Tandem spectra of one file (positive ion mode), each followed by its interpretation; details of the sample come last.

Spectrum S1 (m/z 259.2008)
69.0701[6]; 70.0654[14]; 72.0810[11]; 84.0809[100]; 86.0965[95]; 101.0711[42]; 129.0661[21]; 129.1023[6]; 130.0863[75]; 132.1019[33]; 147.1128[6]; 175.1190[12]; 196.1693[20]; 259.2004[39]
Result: Likely formula C13H26N2O3 ([M+H]+, ion C13H27N2O3+). Retention time: 62 s.

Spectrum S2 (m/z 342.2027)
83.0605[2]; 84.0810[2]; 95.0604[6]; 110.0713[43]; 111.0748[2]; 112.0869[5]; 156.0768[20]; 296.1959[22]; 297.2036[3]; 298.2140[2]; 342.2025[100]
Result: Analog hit: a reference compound | CCCCCCCCC(=O)NC(Cc1c[nH]cn1)C(=O)O | [M+H]+ | delta +46.0055 | +CH2O2. That gives C16H27N3O5 ([M+H]+). The link is tentative. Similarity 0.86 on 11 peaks. Retention time: 65 s.

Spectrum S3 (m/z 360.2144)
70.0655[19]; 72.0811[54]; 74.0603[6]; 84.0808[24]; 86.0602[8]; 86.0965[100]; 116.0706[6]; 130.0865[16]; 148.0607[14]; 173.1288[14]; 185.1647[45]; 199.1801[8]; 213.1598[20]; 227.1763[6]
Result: Likely formula C16H29N3O6 ([M+H]+, ion C16H30N3O6+). Retention time: 66 s.
Possible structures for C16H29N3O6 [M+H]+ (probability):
- Leu-Val-Glu, CC(C)CC(N)C(=O)NC(C(=O)NC(CCC(=O)O)C(=O)O)C(C)C: 0.07
- Val-Leu-Glu, CC(C)CC(NC(=O)C(N)C(C)C)C(=O)NC(CCC(=O)O)C(=O)O: 0.06
- not listed: 0.87

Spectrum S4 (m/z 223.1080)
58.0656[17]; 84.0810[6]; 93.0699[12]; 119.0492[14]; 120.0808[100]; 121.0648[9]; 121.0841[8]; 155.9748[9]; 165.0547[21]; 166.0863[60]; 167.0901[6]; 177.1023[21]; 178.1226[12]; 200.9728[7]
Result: Likely formula C11H14N2O3 ([M+H]+, ion C11H15N2O3+). Retention time: 68 s.
Possible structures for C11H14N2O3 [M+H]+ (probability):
- Glycyl-phenylalanine, NCC(=O)NC(Cc1ccccc1)C(=O)O: 0.11
- not listed: 0.89

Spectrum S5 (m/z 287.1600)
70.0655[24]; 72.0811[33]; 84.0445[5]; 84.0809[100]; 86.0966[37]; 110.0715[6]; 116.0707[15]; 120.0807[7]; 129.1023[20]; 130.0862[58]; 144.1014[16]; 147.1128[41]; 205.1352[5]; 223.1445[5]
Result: Likely formula C13H22N2O5 ([M+H]+, ion C13H23N2O5+). Retention time: 70 s.

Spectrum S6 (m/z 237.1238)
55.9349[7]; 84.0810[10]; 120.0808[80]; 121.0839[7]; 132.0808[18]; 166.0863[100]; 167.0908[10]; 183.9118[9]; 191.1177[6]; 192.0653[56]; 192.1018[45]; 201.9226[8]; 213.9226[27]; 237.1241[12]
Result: The ion is C12H17N2O3+. Retention time: 72 s.
Possible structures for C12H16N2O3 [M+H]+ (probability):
- Ala-phe, CC(N)C(=O)NC(Cc1ccccc1)C(=O)O: 0.29
- 2-(ethylcarbamoylamino)-3-phenylpropanoic acid, CCNC(=O)NC(Cc1ccccc1)C(=O)O: 0.08
- beta-Ala-Phe, NCCC(=O)NC(Cc1ccccc1)C(=O)O: 0.03
- not listed: 0.60

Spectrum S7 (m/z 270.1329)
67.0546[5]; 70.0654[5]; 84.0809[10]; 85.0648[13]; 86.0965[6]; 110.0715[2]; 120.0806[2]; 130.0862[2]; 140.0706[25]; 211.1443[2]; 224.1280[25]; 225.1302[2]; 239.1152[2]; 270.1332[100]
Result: Likely formula C13H19NO5 ([M+H]+, ion C13H20NO5+). Retention time: 73 s.

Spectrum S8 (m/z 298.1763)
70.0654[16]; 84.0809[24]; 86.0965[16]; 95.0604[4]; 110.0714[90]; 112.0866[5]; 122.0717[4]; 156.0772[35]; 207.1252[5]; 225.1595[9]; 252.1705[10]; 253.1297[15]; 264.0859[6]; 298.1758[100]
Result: Best formula C14H23N3O4 as [M+H]+; not identified further. Retention time: 74 s.

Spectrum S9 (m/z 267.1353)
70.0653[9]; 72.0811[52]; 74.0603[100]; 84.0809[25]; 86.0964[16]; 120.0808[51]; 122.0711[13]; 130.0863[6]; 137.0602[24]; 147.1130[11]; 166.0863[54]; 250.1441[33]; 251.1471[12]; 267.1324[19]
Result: Tentative: H-Thr-Phe-OH (C13H18N2O4, [M+H]+), c1ccccc1CC(NC(=O)C(N)C(C)O)C(=O)O, or a close isomer. Retention time: 74 s.

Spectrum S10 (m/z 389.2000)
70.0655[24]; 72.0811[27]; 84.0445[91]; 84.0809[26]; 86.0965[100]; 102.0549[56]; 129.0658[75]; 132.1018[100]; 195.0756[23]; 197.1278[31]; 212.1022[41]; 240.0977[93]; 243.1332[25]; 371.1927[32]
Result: Likely formula C16H28N4O7 ([M+H]+, ion C16H29N4O7+). Retention time: 79 s.
Possible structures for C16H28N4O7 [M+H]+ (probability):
- Gln-Glu-Leu, CC(C)CC(NC(=O)C(CCC(=O)O)NC(=O)C(N)CCC(N)=O)C(=O)O: 0.34
- Gln-Glu-Ile, CCC(C)C(NC(=O)C(CCC(=O)O)NC(=O)C(N)CCC(N)=O)C(=O)O: 0.09
- Glu-Gln-Leu, CC(C)CC(NC(=O)C(CCC(N)=O)NC(=O)C(N)CCC(=O)O)C(=O)O: 0.08
- not listed: 0.49

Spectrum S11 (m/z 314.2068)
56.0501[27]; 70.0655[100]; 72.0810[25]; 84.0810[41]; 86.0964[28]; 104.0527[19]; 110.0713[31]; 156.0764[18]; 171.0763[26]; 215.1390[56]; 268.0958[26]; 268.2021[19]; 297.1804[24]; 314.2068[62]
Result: Likely formula C15H27N3O4 ([M+H]+, ion C15H28N3O4+). Retention time: 82 s.

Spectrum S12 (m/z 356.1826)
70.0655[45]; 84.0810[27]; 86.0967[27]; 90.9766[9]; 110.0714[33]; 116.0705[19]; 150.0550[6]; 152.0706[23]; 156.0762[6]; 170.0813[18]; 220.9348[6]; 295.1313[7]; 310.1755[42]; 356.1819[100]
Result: The ion is C16H26N3O6+. Retention time: 83 s.

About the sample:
Species: Mus musculus
Acquired on: Q Exactive
Preparation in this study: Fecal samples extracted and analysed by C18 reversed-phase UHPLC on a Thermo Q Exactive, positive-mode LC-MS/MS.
Method: C18 RP UHPLC, Q Exactive, positive mode
Treatment: sleep disruption
Medium: regular chow diet
Latitude and longitude as deposited: 42.06 N, 87.67 W
Time: before sleep disruption
Strain: C57BL/6N
Material: feces
Data set: ONR MouseStudy
